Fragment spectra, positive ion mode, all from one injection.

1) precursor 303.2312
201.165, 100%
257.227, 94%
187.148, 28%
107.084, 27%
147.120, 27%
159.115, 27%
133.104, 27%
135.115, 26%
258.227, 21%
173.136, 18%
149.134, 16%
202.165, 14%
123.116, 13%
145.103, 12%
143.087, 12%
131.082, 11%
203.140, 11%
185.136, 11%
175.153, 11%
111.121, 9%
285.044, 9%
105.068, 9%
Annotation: Composition C20H31O2+; not identified further. Eluted at 7.1 min.
Peak assignments: 257.227 = C19H29+ (loss of CH2O2) | 201.165 = C15H21+ | 187.148 = C14H19+ | 159.115 = C12H15+ | 123.116 = C9H15+ | 107.084 = C8H11+

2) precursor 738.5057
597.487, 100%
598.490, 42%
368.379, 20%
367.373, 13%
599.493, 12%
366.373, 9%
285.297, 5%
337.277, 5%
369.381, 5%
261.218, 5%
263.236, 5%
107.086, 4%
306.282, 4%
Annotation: Fragments are those of a phosphatidylethanolamine. Mass fits PE 36:5, C41H72NO8P, as [M+H]+. Eluted at 8.8 min.
Peak assignments: 597.487 = C39H65O4+ | 366.373 = C24H48NO+ | 263.236 = C18H31O+ | 107.086 = C8H11+

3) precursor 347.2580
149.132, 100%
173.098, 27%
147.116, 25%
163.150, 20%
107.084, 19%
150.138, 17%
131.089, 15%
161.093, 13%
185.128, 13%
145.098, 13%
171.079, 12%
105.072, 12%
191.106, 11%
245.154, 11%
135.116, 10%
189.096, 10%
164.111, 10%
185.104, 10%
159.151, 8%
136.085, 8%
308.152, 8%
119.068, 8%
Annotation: Composition C22H35O3+; not identified further. Eluted at 7.8 min.
Peak assignments: 245.154 = C16H21O2+ | 191.106 = C12H15O2+ | 171.079 = C12H11O+ | 149.132 = C11H17+ | 147.116 = C11H15+ | 135.116 = C10H15+ | 107.084 = C8H11+

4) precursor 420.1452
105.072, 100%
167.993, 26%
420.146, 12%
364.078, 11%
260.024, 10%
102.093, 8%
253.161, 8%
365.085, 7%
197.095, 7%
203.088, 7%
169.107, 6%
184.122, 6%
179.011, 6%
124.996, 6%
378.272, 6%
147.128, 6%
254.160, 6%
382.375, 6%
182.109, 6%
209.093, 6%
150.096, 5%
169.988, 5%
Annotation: Not annotated. Eluted at 7.8 min.

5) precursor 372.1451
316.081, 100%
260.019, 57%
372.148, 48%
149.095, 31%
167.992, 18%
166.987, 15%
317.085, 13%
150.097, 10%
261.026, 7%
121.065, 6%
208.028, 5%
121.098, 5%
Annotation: Likely formula C21H25NOS2 ([M+H]+, ion C21H26NOS2+). Likely class: Benzothiazoles. Eluted at 7.8 min.
Peak assignments: 372.148 = precursor | 316.081 = C17H18NOS2+ (loss of C4H8) | 260.019 = C13H10NOS2+ | 167.992 = C7H6NS2+ | 149.095 = C10H13O+ | 121.065 = C8H9O+
Structure candidates for C21H25NOS2 [M+H]+, most likely first: CC(C)(C)c1cc(Sc2nc3ccccc3s2)cc(C(C)(C)C)c1O (in silico): 10% | CC(C)(C)c1cc(Sc2nc3ccccc3s2)c(O)c(C(C)(C)C)c1 (in silico): 6% | other: 84%

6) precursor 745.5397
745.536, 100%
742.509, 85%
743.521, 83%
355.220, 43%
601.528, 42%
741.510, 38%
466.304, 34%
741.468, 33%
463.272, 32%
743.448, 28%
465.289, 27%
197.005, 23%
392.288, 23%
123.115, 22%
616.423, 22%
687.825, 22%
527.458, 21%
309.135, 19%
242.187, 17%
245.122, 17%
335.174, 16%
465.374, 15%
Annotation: Not annotated. Eluted at 10.5 min.

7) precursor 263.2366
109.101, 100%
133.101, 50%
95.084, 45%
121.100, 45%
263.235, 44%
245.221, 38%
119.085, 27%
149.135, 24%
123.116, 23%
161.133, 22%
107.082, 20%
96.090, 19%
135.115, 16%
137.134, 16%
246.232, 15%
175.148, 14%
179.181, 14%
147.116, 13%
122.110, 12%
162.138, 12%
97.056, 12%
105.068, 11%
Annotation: Composition C18H31O+; not identified further. Eluted at 7.4 min.
Peak assignments: 263.235 = precursor | 175.148 = C13H19+ (loss of C5H12O) | 161.133 = C12H17+ | 147.116 = C11H15+ | 135.115 = C10H15+ | 133.101 = C10H13+ | 123.116 = C9H15+ | 121.100 = C9H13+ | 119.085 = C9H11+ | 109.101 = C8H13+ | 95.084 = C7H11+

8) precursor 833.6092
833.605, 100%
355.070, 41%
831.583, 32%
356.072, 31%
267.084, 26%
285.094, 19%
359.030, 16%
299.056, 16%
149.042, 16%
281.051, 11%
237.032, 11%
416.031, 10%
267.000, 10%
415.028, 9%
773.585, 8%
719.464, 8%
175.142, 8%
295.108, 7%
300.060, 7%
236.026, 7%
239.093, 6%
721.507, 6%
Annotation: Unassigned. Eluted at 10.8 min.

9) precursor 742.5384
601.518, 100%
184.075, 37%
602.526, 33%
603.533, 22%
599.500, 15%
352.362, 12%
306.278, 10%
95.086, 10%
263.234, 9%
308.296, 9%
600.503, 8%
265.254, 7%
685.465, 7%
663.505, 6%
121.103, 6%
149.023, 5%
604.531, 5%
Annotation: Composition C41H77NO8P+; not identified further. Eluted at 8.5 min.
Peak assignments: 603.533 = C39H71O4+ | 602.526 = C35H73NO4P+ | 601.518 = C39H69O4+ | 599.500 = C39H67O4+ | 308.296 = C20H38NO+ | 306.278 = C20H36NO+ | 265.254 = C18H33O+ | 184.075 = C12H10NO+ | 149.023 = C8H5O3+ | 95.086 = C7H11+

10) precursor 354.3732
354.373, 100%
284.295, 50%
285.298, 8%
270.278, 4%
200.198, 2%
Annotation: Likely formula C23H47NO ([M+H]+, ion C23H48NO+). Eluted at 8.7 min.
Peak assignments: 354.373 = precursor | 284.295 = C18H38NO+ (loss of C5H10) | 270.278 = C17H36NO+ (loss of C6H12)

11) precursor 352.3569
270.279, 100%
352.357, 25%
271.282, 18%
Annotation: Likely formula C23H45NO ([M+H]+, ion C23H46NO+). Eluted at 8.5 min.
Peak assignments: 352.357 = precursor | 270.279 = C17H36NO+ (loss of C6H10)
Structure candidates for C23H45NO [M+H]+, most likely first: N-cyclohexylheptadecanamide, CCCCCCCCCCCCCCCCC(=O)NC1CCCCC1: 25% | CCCCCCCCCCCCCCCC(=O)N(C)C1CCCCC1 (in silico): 4% | other: 71%

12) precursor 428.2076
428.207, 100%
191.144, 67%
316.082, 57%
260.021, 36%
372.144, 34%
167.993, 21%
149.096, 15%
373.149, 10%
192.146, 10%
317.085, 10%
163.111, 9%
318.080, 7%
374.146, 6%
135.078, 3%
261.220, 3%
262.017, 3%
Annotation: Likely formula C25H33NOS2 ([M+H]+, ion C25H34NOS2+). Eluted at 8.6 min.
Peak assignments: 428.207 = precursor | 372.144 = C21H26NOS2+ (loss of C4H8) | 316.082 = C17H18NOS2+ | 261.220 = C18H29O+ | 260.021 = C13H10NOS2+ | 191.144 = C13H19O+ | 167.993 = C7H6NS2+ | 163.111 = C11H15O+ | 149.096 = C10H13O+

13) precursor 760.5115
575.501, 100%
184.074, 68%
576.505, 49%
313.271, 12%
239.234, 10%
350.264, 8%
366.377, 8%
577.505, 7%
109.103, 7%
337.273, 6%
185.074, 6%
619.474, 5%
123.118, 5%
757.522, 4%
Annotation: Lipid: PS 34:2 (C40H74NO10P, [M+H]+). Eluted at 8.9 min.
Peak assignments: 575.501 = C37H67O4+ | 337.273 = C21H37O3+ | 313.271 = C19H37O3+ | 123.118 = C9H15+

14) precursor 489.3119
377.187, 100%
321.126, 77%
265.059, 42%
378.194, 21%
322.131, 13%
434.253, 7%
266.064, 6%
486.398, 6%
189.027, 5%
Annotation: Likely formula C29H45O4P ([M+H]+, ion C29H46O4P+). Eluted at 8.6 min.
Peak assignments: 377.187 = C21H30O4P+ | 321.126 = C17H22O4P+
Structure candidates for C29H45O4P [M+H]+, most likely first: bis(2,4-ditert-butylphenyl) methyl phosphate, COP(=O)(Oc1ccc(C(C)(C)C)cc1C(C)(C)C)Oc1ccc(C(C)(C)C)cc1C(C)(C)C: 30% | Cc1cc(C(C)(C)C)c(OP(=O)(O)Oc2ccc(C(C)(C)C)cc2C(C)(C)C)c(C(C)(C)C)c1 (in silico): 8% | other: 62%

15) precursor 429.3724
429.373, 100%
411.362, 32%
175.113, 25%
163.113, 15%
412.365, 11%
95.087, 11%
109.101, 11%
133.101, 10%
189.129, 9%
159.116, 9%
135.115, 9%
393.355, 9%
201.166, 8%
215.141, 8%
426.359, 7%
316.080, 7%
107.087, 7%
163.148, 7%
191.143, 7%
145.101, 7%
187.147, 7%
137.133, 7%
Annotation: Composition C29H49O2+; not identified further. Eluted at 8.7 min.
Peak assignments: 429.373 = precursor | 411.362 = C29H47O+ (loss of H2O) | 215.141 = C15H19O+ | 191.143 = C13H19O+ | 187.147 = C14H19+ | 175.113 = C12H15O+ | 163.148 = C12H19+ | 163.113 = C11H15O+ | 159.116 = C12H15+ | 145.101 = C11H13+ | 137.133 = C10H17+ | 135.115 = C10H15+ | 133.101 = C10H13+ | 109.101 = C8H13+

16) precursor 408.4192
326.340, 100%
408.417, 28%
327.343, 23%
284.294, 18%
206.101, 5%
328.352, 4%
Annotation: Likely formula C27H53NO ([M+H]+, ion C27H54NO+). Likely class: Fatty Acyls. Eluted at 9.6 min.
Peak assignments: 408.417 = precursor | 326.340 = C21H44NO+ (loss of C6H10) | 284.294 = C18H38NO+

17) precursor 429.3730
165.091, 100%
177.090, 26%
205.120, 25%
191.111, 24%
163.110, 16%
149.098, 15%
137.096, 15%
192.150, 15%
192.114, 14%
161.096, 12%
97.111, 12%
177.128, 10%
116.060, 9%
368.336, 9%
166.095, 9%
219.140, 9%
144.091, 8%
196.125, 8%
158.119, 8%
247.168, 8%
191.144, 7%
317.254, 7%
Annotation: Composition C29H49O2+; not identified further. Eluted at 9.2 min.
Peak assignments: 247.168 = C16H23O2+ | 205.120 = C13H17O2+ | 191.144 = C13H19O+ | 177.128 = C12H17O+ | 177.090 = C11H13O2+ | 165.091 = C10H13O2+ | 163.110 = C11H15O+ | 161.096 = C11H13O+ | 137.096 = C9H13O+

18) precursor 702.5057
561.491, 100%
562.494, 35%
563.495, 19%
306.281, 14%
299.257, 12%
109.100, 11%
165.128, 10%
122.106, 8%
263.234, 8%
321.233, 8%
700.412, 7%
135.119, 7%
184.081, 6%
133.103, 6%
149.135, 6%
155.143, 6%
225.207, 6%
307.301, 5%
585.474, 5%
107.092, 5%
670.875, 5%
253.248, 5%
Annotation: Lipid: PE 33:2 (C38H72NO8P, [M+H]+). Eluted at 12.2 min.
Peak assignments: 561.491 = C36H65O4+ | 307.301 = C21H39O+ | 306.281 = C20H36NO+ | 299.257 = C18H35O3+ | 165.128 = C11H17O+ | 155.143 = C10H19O+ | 109.100 = C8H13+

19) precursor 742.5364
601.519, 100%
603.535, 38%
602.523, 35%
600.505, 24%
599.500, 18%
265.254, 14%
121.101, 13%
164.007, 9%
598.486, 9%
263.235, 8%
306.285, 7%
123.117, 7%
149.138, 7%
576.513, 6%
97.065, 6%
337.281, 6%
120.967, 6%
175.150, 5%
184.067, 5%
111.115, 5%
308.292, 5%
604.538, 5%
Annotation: Lipid: PE 36:3 (C41H76NO8P, [M+H]+). Eluted at 8.0 min.
Peak assignments: 603.535 = C39H71O4+ | 601.519 = C39H69O4+ | 600.505 = C35H71NO4P+ | 599.500 = C39H67O4+ | 308.292 = C20H38NO+ | 263.235 = C18H31O+ | 123.117 = C9H15+ | 121.101 = C9H13+ | 111.115 = C8H15+ | 97.065 = C6H9O+

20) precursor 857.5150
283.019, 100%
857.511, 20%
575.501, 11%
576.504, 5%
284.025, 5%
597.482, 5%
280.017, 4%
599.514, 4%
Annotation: Likely formula C43H79O13P ([M+Na]+, ion C43H79NaO13P+). Eluted at 12.2 min.

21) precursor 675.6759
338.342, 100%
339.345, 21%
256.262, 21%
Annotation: Composition C44H87N2O2+; not identified further. Eluted at 8.3 min.
Peak assignments: 338.342 = C22H44NO+ | 256.262 = C16H34NO+

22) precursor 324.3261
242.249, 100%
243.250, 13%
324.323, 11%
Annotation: Likely formula C21H41NO ([M+H]+, ion C21H42NO+). Eluted at 8.0 min.
Peak assignments: 324.323 = precursor | 242.249 = C15H32NO+ (loss of C6H10)
Structure candidates for C21H41NO [M+H]+, most likely first: CCCCCCCCCCCCCCC(=O)NC1CCCCC1 (in silico): 23% | other: 77%

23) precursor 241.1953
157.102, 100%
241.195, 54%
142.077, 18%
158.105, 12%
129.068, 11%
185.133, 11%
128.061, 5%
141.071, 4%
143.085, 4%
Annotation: Composition C18H25+; not identified further. Eluted at 6.7 min.
Peak assignments: 241.195 = precursor | 185.133 = C14H17+ (loss of C4H8) | 157.102 = C12H13+ (loss of C6H12) | 143.085 = C11H11+ (loss of C7H14) | 141.071 = C11H9+

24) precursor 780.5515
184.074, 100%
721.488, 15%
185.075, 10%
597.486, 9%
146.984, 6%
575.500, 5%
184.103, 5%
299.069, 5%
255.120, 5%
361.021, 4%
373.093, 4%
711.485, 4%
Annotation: Composition C42H80NNaO8P+; not identified further. This ion alone may not settle the call. Eluted at 11.5 min.
Peak assignments: 146.984 = C4H4O4P+

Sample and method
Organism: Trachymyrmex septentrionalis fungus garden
Acquired on: maXis
Preparation in this study: Fungus garden extracted with DCM:MeOH 2:1; UPLC on Kinetex 1.7 um C18 column (50x2.1 mm) with maXis Q-TOF (Bruker) ESI MS/MS.
Extract: DCM:MeOH 2:1
Material: fungus garden
Method: C18 UHPLC, maXis Q-TOF ESI
Dataset: 20180213 NSF FGA metadata MassIVE
Tags: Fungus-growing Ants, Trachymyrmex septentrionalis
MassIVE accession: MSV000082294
